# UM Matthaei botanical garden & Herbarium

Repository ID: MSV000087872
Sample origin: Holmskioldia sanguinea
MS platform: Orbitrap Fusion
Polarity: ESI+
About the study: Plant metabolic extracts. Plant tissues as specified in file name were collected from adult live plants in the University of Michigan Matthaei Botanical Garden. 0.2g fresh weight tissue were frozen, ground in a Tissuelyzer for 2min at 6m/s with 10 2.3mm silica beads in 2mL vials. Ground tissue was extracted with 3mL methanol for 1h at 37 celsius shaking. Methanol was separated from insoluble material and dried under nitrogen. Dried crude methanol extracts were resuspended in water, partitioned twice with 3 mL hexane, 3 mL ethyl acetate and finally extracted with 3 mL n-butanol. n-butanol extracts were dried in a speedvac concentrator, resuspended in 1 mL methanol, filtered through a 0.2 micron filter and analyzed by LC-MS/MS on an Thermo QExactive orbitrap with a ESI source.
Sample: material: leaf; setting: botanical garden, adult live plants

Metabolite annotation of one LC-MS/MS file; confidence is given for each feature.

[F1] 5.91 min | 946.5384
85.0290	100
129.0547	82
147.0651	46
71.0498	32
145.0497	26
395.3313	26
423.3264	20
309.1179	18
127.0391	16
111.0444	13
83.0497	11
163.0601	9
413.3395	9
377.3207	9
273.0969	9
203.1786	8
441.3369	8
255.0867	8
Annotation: Ion C47H80NO18+, likely [M+NH4]+ of C47H76O18; structure open. Estimated probability 0.98.
Peaks:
- 71.0498 = C4H7O+
- 83.0497 = C5H7O+
- 85.0290 = C4H5O2+
- 111.0444 = C6H7O2+
- 127.0391 = C6H7O3+
- 129.0547 = C6H9O3+
- 145.0497 = C6H9O4+
- 147.0651 = C6H11O4+
- 163.0601 = C6H11O5+
- 255.0867 = C12H15O6+
- 273.0969 = C12H17O7+
- 309.1179 = C12H21O9+
- 377.3207 = C28H41+
- 395.3313 = C28H43O+
- 423.3264 = C29H43O2+
- 441.3369 = C29H45O3+
Possible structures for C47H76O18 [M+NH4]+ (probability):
- CC1OC(OC2C(CO)OC(OCC3OC(OC(=O)C45CCC(C)(O)CC4C4=CCC6C7(C)CCC(O)C(C)(C)C7CCC6(C)C4(C)CC5)C(O)C(O)C3O)C(O)C2O)C(O)C(O)C1O 10%
- something else 90%

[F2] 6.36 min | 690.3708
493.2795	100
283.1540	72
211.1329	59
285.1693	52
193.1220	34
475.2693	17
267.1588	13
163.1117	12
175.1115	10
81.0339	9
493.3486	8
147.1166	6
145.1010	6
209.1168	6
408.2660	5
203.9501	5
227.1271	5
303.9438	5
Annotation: Ion C33H56NO14+, likely [M+NH4]+ of C33H52O14; structure open. Estimated probability 0.97.
Peaks:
- 81.0339 = C5H5O+
- 145.1010 = C11H13+
- 147.1166 = C11H15+
- 163.1117 = C11H15O+
- 175.1115 = C12H15O+
- 193.1220 = C12H17O2+
- 209.1168 = C12H17O3+
- 211.1329 = C12H19O3+
- 267.1588 = C15H23O4+
- 283.1540 = C15H23O5+
- 285.1693 = C15H25O5+
- 493.2795 = C27H41O8+

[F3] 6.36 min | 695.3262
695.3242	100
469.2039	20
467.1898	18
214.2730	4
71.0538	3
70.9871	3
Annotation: Ion C33H52NaO14+, likely [M+Na]+ of C33H52O14; structure open. This ion alone may not settle the call. Estimated probability 0.91.
Peaks:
- 467.1898 = C21H32NaO10+
- 469.2039 = C21H34NaO10+
- 695.3242 = precursor

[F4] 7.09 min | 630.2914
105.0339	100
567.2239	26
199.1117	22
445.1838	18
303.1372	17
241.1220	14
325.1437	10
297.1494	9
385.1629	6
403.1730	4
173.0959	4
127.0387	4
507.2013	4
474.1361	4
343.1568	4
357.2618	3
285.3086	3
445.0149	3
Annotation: Ion C33H44NO11+, likely [M+NH4]+ of C33H40O11; structure open. Estimated probability 0.92.
Peaks:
- 105.0339 = C7H5O+
- 127.0387 = C6H7O3+
- 173.0959 = C12H13O+
- 199.1117 = C14H15O+
- 241.1220 = C16H17O2+
- 297.1494 = C19H21O3+
- 325.1437 = C20H21O4+
- 567.2239 = C31H35O10+

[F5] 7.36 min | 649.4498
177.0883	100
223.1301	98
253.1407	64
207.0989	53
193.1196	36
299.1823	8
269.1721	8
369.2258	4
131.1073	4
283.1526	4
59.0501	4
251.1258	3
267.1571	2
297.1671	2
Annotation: Unknown.

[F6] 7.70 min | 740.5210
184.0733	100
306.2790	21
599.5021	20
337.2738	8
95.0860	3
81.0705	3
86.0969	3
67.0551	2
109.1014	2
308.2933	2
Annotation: Composition C41H75NO8P+; not identified further. Estimated probability 1.00.
Peaks:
- 184.0733 = C5H15NO4P+
- 306.2790 = C20H36NO+
- 337.2738 = C21H37O3+
